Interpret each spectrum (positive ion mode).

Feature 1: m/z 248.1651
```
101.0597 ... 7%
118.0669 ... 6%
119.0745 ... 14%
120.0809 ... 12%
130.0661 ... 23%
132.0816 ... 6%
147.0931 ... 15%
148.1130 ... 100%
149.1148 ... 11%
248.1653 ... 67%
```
Ion formula C15H22NO2+; adduct and structure open. Elutes at 162 s.
Peak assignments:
- m/z 101.0597 C5H9O2+
- m/z 118.0669 C8H8N+
- m/z 119.0745 C8H9N+•
- m/z 120.0809 C8H10N+
- m/z 130.0661 C9H8N+
- m/z 132.0816 C9H10N+
- m/z 148.1130 C10H14N+
- m/z 248.1653 C15H22NO2+ precursor

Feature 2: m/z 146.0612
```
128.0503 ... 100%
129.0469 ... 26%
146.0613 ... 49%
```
Ion formula C9H8NO+; adduct and structure open. Likely class: Isoquinolines and derivatives. Elutes at 171 s.
Peak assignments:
- m/z 128.0503 C9H6N+
- m/z 146.0613 C9H8NO+ precursor

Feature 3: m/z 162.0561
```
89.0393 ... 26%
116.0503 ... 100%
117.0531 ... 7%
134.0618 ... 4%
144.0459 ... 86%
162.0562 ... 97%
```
Likely formula C9H7NO2 ([M+H]+, ion C9H8NO2+). Elutes at 150 s.
Peak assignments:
- m/z 89.0393 C7H5+
- m/z 116.0503 C8H6N+
- m/z 134.0618 C8H8NO+
- m/z 144.0459 C9H6NO+
- m/z 162.0562 C9H8NO2+ precursor

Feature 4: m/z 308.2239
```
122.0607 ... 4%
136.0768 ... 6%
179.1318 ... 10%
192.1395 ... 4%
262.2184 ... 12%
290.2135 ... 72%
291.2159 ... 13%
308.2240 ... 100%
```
Likely formula C18H29NO3 ([M+H]+, ion C18H30NO3+). Elutes at 249 s.
Peak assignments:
- m/z 122.0607 C7H8NO+
- m/z 136.0768 C8H10NO+
- m/z 179.1318 C11H17NO+•
- m/z 192.1395 C12H18NO+
- m/z 262.2184 C17H28NO+
- m/z 290.2135 C18H28NO2+
- m/z 308.2240 C18H30NO3+ precursor

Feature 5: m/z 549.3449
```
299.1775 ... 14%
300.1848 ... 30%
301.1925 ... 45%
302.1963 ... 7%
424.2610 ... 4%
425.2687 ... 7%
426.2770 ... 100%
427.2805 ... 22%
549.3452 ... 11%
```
Likely formula C32H44N4O4 ([M+H]+, ion C32H45N4O4+). Elutes at 275 s.
Peak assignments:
- m/z 299.1775 C18H23N2O2+
- m/z 300.1848 C18H24N2O2+•
- m/z 301.1925 C18H25N2O2+
- m/z 424.2610 C25H34N3O3+
- m/z 426.2770 C25H36N3O3+
- m/z 549.3452 C32H45N4O4+ precursor

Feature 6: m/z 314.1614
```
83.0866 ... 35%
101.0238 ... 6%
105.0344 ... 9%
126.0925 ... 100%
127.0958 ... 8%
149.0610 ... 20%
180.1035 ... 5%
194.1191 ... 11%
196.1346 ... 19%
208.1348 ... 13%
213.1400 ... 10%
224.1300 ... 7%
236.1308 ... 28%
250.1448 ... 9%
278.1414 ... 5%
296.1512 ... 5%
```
Ion formula probably C15H24NO6+. Elutes at 216 s.
Peak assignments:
- m/z 83.0866 C6H11+
- m/z 101.0238 C4H5O3+
- m/z 105.0344 C7H5O+
- m/z 126.0925 C7H12NO+
- m/z 149.0610 C9H9O2+
- m/z 180.1035 C10H14NO2+
- m/z 194.1191 C11H16NO2+
- m/z 196.1346 C11H18NO2+
- m/z 208.1348 C12H18NO2+
- m/z 224.1300 C12H18NO3+
- m/z 236.1308 C13H18NO3+
- m/z 250.1448 C14H20NO3+
- m/z 278.1414 C15H20NO4+
- m/z 296.1512 C15H22NO5+

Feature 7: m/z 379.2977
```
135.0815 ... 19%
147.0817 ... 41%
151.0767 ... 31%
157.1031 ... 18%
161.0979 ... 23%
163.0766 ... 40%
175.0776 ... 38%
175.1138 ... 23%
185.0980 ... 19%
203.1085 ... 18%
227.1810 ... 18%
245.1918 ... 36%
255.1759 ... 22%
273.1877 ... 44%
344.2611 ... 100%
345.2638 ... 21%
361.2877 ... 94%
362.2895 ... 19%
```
Likely formula C22H38N2O3 ([M+H]+, ion C22H39N2O3+). Elutes at 289 s.
Peak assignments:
- m/z 135.0815 C9H11O+
- m/z 147.0817 C10H11O+
- m/z 151.0767 C9H11O2+
- m/z 157.1031 C12H13+
- m/z 161.0979 C11H13O+
- m/z 163.0766 C10H11O2+
- m/z 175.0776 C11H11O2+
- m/z 175.1138 C12H15O+
- m/z 185.0980 C13H13O+
- m/z 203.1085 C13H15O2+
- m/z 245.1918 C17H25O+
- m/z 344.2611 C22H34NO2+
- m/z 361.2877 C22H37N2O2+

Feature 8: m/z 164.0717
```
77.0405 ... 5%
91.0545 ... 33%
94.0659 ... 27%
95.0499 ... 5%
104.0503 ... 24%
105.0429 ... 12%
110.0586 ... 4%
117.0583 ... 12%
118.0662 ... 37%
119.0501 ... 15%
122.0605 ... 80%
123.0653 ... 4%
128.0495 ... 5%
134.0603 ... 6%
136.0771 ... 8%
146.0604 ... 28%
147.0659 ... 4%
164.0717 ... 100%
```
Ion formula C9H10NO2+; adduct and structure open. Elutes at 165 s.
Peak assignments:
- m/z 91.0545 C7H7+
- m/z 94.0659 C6H8N+
- m/z 95.0499 C6H7O+
- m/z 104.0503 C7H6N+
- m/z 117.0583 C8H7N+•
- m/z 118.0662 C8H8N+
- m/z 119.0501 C8H7O+
- m/z 122.0605 C7H8NO+
- m/z 128.0495 C9H6N+
- m/z 134.0603 C8H8NO+
- m/z 136.0771 C8H10NO+
- m/z 146.0604 C9H8NO+
- m/z 164.0717 C9H10NO2+ precursor

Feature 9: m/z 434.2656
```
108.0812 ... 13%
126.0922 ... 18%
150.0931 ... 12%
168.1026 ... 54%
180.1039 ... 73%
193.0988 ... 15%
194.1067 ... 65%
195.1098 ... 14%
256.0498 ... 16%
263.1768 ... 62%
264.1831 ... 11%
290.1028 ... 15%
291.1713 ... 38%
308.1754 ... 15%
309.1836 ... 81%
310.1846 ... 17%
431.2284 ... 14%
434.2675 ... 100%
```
Ion formula C23H36N3O5+; adduct and structure open. Elutes at 238 s.
Peak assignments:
- m/z 108.0812 C7H10N+
- m/z 126.0922 C7H12NO+
- m/z 150.0931 C9H12NO+
- m/z 168.1026 C9H14NO2+
- m/z 180.1039 C10H14NO2+
- m/z 193.0988 C10H13N2O2+
- m/z 194.1067 C10H14N2O2+•
- m/z 263.1768 C15H23N2O2+
- m/z 290.1028 C15H16NO5+
- m/z 291.1713 C16H23N2O3+
- m/z 308.1754 C16H24N2O4+•
- m/z 309.1836 C16H25N2O4+
- m/z 434.2675 C23H36N3O5+ precursor

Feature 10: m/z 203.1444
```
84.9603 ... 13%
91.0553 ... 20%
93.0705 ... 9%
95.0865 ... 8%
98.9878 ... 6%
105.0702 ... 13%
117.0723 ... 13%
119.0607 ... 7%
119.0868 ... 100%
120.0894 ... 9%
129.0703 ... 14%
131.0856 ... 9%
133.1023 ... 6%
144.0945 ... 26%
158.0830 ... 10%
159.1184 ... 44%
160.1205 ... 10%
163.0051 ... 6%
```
Ion formula C14H19O+; adduct and structure open. Elutes at 196 s.
Peak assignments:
- m/z 91.0553 C7H7+
- m/z 93.0705 C7H9+
- m/z 95.0865 C7H11+
- m/z 105.0702 C8H9+
- m/z 119.0868 C9H11+
- m/z 129.0703 C10H9+
- m/z 131.0856 C10H11+
- m/z 133.1023 C10H13+
- m/z 144.0945 C11H12+•
- m/z 159.1184 C12H15+

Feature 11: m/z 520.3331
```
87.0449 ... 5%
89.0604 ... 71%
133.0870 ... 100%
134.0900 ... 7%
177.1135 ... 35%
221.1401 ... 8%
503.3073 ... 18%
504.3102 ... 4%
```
C22H46O12, seen as [M+NH4]+. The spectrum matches undecaethylene glycol, OCCOCCOCCOCCOCCOCCOCCOCCOCCOCCOCCO (MSI level 2). Elutes at 192 s.
Peak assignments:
- m/z 87.0449 C4H7O2+
- m/z 89.0604 C4H9O2+ (piece *CCOCCO)
- m/z 133.0870 C6H13O3+ (piece *CCOCCOCCO)
- m/z 177.1135 C8H17O4+ (piece *CCOCCOCCOCCO)
- m/z 221.1401 C10H21O5+ (piece *CCOCCOCCOCCOCCO)
- m/z 503.3073 C22H47O12+

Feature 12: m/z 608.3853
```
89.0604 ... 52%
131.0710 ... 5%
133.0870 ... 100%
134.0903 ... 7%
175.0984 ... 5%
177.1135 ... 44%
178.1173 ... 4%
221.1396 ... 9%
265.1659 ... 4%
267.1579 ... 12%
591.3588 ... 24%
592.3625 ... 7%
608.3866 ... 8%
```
C26H54O14, [M+NH4]+: HO-PEG13-OH or an isomer (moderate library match). OCCOCCOCCOCCOCCOCCOCCOCCOCCOCCOCCOCCOCCO. Elutes at 202 s.
Peak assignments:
- m/z 89.0604 C4H9O2+
- m/z 133.0870 C6H13O3+
- m/z 177.1135 C8H17O4+
- m/z 221.1396 C10H21O5+
- m/z 265.1659 C12H25O6+
- m/z 608.3866 C26H58NO14+ precursor

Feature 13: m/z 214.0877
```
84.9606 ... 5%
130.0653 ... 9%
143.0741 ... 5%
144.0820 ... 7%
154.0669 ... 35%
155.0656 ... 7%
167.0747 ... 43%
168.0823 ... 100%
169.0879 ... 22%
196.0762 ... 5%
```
Ion formula C13H12NO2+; adduct and structure open. Elutes at 142 s.
Peak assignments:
- m/z 130.0653 C9H8N+
- m/z 144.0820 C10H10N+
- m/z 154.0669 C11H8N+
- m/z 167.0747 C12H9N+•
- m/z 168.0823 C12H10N+
- m/z 196.0762 C13H10NO+

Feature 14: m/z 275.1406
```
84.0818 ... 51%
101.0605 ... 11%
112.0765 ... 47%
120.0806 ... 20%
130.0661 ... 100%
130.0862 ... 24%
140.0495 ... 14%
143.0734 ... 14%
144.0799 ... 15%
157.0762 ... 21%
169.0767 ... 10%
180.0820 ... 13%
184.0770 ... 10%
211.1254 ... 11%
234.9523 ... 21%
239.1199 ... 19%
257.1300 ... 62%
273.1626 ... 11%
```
Likely formula C15H18N2O3 ([M+H]+, ion C15H19N2O3+). Elutes at 164 s.
Peak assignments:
- m/z 84.0818 C5H10N+
- m/z 101.0605 C5H9O2+
- m/z 112.0765 C6H10NO+
- m/z 120.0806 C8H10N+
- m/z 130.0661 C9H8N+
- m/z 130.0862 C6H12NO2+
- m/z 140.0495 C10H6N+
- m/z 143.0734 C10H9N+•
- m/z 157.0762 C10H9N2+
- m/z 169.0767 C11H9N2+
- m/z 180.0820 C13H10N+
- m/z 184.0770 C12H10NO+
- m/z 211.1254 C14H15N2+
- m/z 239.1199 C15H15N2O+
- m/z 257.1300 C15H17N2O2+
Chance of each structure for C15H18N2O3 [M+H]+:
- O=C(O)CCCCNCC(=O)c1c[nH]c2ccccc12 (in silico) (0.11)
- other (0.89)

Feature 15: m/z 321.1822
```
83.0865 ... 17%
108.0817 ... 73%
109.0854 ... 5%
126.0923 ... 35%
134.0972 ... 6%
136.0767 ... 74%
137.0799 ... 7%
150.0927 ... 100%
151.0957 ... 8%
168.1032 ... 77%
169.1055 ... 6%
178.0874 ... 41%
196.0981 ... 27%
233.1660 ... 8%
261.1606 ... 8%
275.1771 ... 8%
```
Likely formula C17H24N2O4 ([M+H]+, ion C17H25N2O4+). Elutes at 236 s.
Peak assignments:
- m/z 83.0865 C6H11+
- m/z 108.0817 C7H10N+
- m/z 126.0923 C7H12NO+
- m/z 134.0972 C9H12N+
- m/z 136.0767 C8H10NO+
- m/z 150.0927 C9H12NO+
- m/z 168.1032 C9H14NO2+
- m/z 178.0874 C10H12NO2+
- m/z 196.0981 C10H14NO3+
- m/z 233.1660 C14H21N2O+
- m/z 261.1606 C15H21N2O2+
- m/z 275.1771 C16H23N2O2+

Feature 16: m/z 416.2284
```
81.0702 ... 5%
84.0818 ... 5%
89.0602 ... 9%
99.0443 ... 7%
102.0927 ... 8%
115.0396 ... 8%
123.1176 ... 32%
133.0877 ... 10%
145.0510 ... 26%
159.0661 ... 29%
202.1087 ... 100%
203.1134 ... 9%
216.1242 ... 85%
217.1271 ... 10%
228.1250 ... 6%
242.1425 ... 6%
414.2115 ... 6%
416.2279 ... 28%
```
Likely formula C20H33NO8 ([M+H]+, ion C20H34NO8+). Elutes at 176 s.
Peak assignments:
- m/z 81.0702 C6H9+
- m/z 84.0818 C5H10N+
- m/z 89.0602 C4H9O2+
- m/z 99.0443 C5H7O2+
- m/z 102.0927 C5H12NO+
- m/z 115.0396 C5H7O3+
- m/z 123.1176 C9H15+
- m/z 133.0877 C6H13O3+
- m/z 145.0510 C6H9O4+
- m/z 159.0661 C7H11O4+
- m/z 202.1087 C9H16NO4+
- m/z 216.1242 C10H18NO4+
- m/z 228.1250 C11H18NO4+
- m/z 242.1425 C12H20NO4+
- m/z 416.2279 C20H34NO8+ precursor
Chance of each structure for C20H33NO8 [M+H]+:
- COC(=O)CCC(=O)OCCN1C(C)(C)CC(OC(=O)CCC(=O)O)CC1(C)C (in silico) (0.17)
- other (0.83)

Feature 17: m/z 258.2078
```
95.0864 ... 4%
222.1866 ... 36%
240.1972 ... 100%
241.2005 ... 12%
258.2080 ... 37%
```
Likely formula C14H27NO3 ([M+H]+, ion C14H28NO3+). Elutes at 176 s.
Peak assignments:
- m/z 95.0864 C7H11+
- m/z 222.1866 C14H24NO+
- m/z 240.1972 C14H26NO2+
- m/z 258.2080 C14H28NO3+ precursor
Chance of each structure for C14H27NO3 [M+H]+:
- CC1NC(CCCCCCCC(=O)O)CCC1O (0.21)
- other (0.79)

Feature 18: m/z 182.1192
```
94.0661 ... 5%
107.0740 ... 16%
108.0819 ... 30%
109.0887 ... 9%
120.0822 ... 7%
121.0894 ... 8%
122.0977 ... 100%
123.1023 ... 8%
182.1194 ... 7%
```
Ion formula C10H16NO2+; adduct and structure open. Elutes at 261 s.
Peak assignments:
- m/z 94.0661 C6H8N+
- m/z 107.0740 C7H9N+•
- m/z 108.0819 C7H10N+
- m/z 120.0822 C8H10N+
- m/z 122.0977 C8H12N+
- m/z 182.1194 C10H16NO2+ precursor

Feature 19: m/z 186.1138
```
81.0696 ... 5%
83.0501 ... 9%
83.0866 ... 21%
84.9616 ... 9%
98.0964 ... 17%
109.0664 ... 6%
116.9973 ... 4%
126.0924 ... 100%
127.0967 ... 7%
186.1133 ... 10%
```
Likely formula C9H15NO3 ([M+H]+, ion C9H16NO3+). Elutes at 178 s.
Peak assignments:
- m/z 81.0696 C6H9+
- m/z 83.0501 C5H7O+
- m/z 83.0866 C6H11+
- m/z 98.0964 C6H12N+
- m/z 109.0664 C7H9O+
- m/z 126.0924 C7H12NO+
- m/z 186.1133 C9H16NO3+ precursor

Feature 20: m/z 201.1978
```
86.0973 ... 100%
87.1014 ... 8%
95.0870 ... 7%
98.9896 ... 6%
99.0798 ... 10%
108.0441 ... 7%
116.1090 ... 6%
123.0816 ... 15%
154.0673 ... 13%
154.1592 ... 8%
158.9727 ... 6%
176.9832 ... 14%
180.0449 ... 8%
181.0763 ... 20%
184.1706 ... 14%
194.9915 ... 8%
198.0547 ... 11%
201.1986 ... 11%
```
Likely formula C11H24N2O ([M+H]+, ion C11H25N2O+). Elutes at 155 s.
Peak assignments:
- m/z 86.0973 C5H12N+
- m/z 95.0870 C7H11+
- m/z 116.1090 C6H14NO+
- m/z 154.1592 C10H20N+
- m/z 184.1706 C11H22NO+
- m/z 201.1986 C11H25N2O+ precursor

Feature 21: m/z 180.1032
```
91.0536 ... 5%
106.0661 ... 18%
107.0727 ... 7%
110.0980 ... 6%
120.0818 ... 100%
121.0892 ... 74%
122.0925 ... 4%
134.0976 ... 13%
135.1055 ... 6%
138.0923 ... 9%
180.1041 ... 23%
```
Ion formula C10H14NO2+; adduct and structure open. Elutes at 213 s.
Peak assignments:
- m/z 106.0661 C7H8N+
- m/z 110.0980 C7H12N+
- m/z 120.0818 C8H10N+
- m/z 121.0892 C8H11N+•
- m/z 134.0976 C9H12N+
- m/z 138.0923 C8H12NO+
- m/z 180.1041 C10H14NO2+ precursor

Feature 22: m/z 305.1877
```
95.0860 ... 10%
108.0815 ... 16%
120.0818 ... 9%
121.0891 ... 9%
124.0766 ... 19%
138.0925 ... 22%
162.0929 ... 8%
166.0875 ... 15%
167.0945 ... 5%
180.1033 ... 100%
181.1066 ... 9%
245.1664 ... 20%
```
Ion formula C17H25N2O3+; adduct and structure open. Elutes at 220 s.
Peak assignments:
- m/z 95.0860 C7H11+
- m/z 108.0815 C7H10N+
- m/z 120.0818 C8H10N+
- m/z 124.0766 C7H10NO+
- m/z 138.0925 C8H12NO+
- m/z 162.0929 C10H12NO+
- m/z 166.0875 C9H12NO2+
- m/z 180.1033 C10H14NO2+
- m/z 245.1664 C15H21N2O+

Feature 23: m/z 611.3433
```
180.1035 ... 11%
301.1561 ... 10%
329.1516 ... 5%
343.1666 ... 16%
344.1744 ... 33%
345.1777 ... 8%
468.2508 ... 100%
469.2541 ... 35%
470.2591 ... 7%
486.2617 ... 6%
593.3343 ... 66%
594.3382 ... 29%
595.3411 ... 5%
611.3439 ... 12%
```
Likely formula C33H46N4O7 ([M+H]+, ion C33H47N4O7+). Elutes at 236 s.
Peak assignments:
- m/z 180.1035 C10H14NO2+
- m/z 301.1561 C17H21N2O3+
- m/z 329.1516 C18H21N2O4+
- m/z 344.1744 C16H26NO7+
- m/z 468.2508 C26H34N3O5+
- m/z 486.2617 C26H36N3O6+
- m/z 593.3343 C33H45N4O6+
- m/z 611.3439 C33H47N4O7+ precursor
Chance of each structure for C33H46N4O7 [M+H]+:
- CCC1C(C=C2NC(Cc3[nH]c(CC4NC(=O)C(C(C)O)=C4C)c(C)c3CCC(=O)O)=C(CCC(=O)O)C2C)NC(=O)C1C (0.06)
- CC=C1C(O)NC(Cc2[nH]c(C=c3[nH]c(=C(O)C4NC(=O)C(C)C4CC)c(C)c3CCC(=O)O)c(CCC(=O)O)c2C)C1C (0.06)
- other (0.88)

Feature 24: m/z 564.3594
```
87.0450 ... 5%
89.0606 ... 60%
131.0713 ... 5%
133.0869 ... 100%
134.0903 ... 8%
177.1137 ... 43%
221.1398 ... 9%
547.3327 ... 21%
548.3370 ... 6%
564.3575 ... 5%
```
Putatively dodecaethylene glycol (C24H50O13, [M+NH4]+): OCCOCCOCCOCCOCCOCCOCCOCCOCCOCCOCCOCCO. Elutes at 197 s.
Peak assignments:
- m/z 87.0450 C4H7O2+
- m/z 89.0606 C4H9O2+ (piece *CCOCCO)
- m/z 131.0713 C6H11O3+
- m/z 133.0869 C6H13O3+ (piece *CCOCCOCCO)
- m/z 177.1137 C8H17O4+ (piece *CCOCCOCCOCCO)
- m/z 221.1398 C10H21O5+ (piece *CCOCCOCCOCCOCCO)
- m/z 547.3327 C24H51O13+
- m/z 564.3575 C24H54NO13+ precursor

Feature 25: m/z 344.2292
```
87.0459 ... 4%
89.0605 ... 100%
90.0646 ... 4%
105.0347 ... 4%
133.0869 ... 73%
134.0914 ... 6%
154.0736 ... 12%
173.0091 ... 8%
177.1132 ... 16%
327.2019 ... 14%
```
heptaethylene glycol, OCCOCCOCCOCCOCCOCCOCCO; C14H30O8, [M+NH4]+. No standard was run. Elutes at 153 s.
Peak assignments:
- m/z 87.0459 C4H7O2+
- m/z 89.0605 C4H9O2+ (piece *CCOCCO)
- m/z 105.0347 C7H5O+
- m/z 133.0869 C6H13O3+ (piece *CCOCCOCCO)
- m/z 177.1132 C8H17O4+ (piece *CCOCCOCCOCCO)
- m/z 327.2019 C14H31O8+
Chance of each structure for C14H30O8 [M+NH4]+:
- heptaethylene glycol, OCCOCCOCCOCCOCCOCCOCCO (0.92)
- other (0.08)

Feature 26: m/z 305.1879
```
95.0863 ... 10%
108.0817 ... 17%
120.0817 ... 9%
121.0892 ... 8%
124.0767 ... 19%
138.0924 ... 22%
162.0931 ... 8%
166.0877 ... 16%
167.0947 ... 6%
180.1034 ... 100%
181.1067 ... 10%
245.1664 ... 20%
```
Ion formula C17H25N2O3+; adduct and structure open. Elutes at 221 s.
Peak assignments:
- m/z 95.0863 C7H11+
- m/z 108.0817 C7H10N+
- m/z 120.0817 C8H10N+
- m/z 124.0767 C7H10NO+
- m/z 138.0924 C8H12NO+
- m/z 162.0931 C10H12NO+
- m/z 166.0877 C9H12NO2+
- m/z 180.1034 C10H14NO2+
- m/z 245.1664 C15H21N2O+

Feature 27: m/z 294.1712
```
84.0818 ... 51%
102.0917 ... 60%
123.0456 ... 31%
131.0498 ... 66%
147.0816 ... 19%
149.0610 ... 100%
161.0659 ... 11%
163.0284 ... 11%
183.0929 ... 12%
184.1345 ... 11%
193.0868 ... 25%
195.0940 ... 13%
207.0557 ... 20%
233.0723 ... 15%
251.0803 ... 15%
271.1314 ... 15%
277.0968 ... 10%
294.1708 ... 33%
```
Ion formula C16H24NO4+; adduct and structure open. Elutes at 196 s.
Peak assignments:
- m/z 84.0818 C5H10N+
- m/z 102.0917 C5H12NO+
- m/z 123.0456 C7H7O2+
- m/z 131.0498 C9H7O+
- m/z 147.0816 C10H11O+
- m/z 149.0610 C9H9O2+
- m/z 163.0284 C8H5NO3+•
- m/z 184.1345 C10H18NO2+
- m/z 193.0868 C11H13O3+
- m/z 294.1708 C16H24NO4+ precursor

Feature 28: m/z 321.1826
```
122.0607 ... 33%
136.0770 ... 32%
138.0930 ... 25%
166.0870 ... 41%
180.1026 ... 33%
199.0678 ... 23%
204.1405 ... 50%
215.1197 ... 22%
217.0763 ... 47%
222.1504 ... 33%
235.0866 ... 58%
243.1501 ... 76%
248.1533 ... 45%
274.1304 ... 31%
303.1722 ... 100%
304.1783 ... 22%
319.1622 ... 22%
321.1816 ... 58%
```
Likely formula C17H24N2O4 ([M+H]+, ion C17H25N2O4+). Elutes at 182 s.
Peak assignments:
- m/z 122.0607 C7H8NO+
- m/z 136.0770 C8H10NO+
- m/z 138.0930 C8H12NO+
- m/z 166.0870 C9H12NO2+
- m/z 180.1026 C10H14NO2+
- m/z 204.1405 C13H18NO+
- m/z 215.1197 C13H15N2O+
- m/z 217.0763 C12H11NO3+•
- m/z 222.1504 C13H20NO2+
- m/z 235.0866 C12H13NO4+•
- m/z 243.1501 C15H19N2O+
- m/z 248.1533 C14H20N2O2+•
- m/z 303.1722 C17H23N2O3+
- m/z 321.1816 C17H25N2O4+ precursor

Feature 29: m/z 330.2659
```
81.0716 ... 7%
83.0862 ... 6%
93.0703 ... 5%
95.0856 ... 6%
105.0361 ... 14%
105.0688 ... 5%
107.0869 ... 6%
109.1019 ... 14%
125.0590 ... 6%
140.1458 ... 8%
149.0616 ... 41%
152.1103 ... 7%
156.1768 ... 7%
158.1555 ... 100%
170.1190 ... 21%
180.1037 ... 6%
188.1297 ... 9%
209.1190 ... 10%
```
Likely formula C18H35NO4 ([M+H]+, ion C18H36NO4+). Elutes at 268 s.
Peak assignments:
- m/z 81.0716 C6H9+
- m/z 83.0862 C6H11+
- m/z 93.0703 C7H9+
- m/z 95.0856 C7H11+
- m/z 107.0869 C8H11+
- m/z 109.1019 C8H13+
- m/z 149.0616 C9H9O2+
- m/z 156.1768 C10H22N+
- m/z 158.1555 C9H20NO+
- m/z 170.1190 C9H16NO2+
- m/z 180.1037 C10H14NO2+
- m/z 188.1297 C9H18NO3+

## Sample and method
Species: Homo sapiens
Instrument: impact
Method: C18 RP-UHPLC, positive mode, Bruker Maxis Impact
Material: Stool
Project: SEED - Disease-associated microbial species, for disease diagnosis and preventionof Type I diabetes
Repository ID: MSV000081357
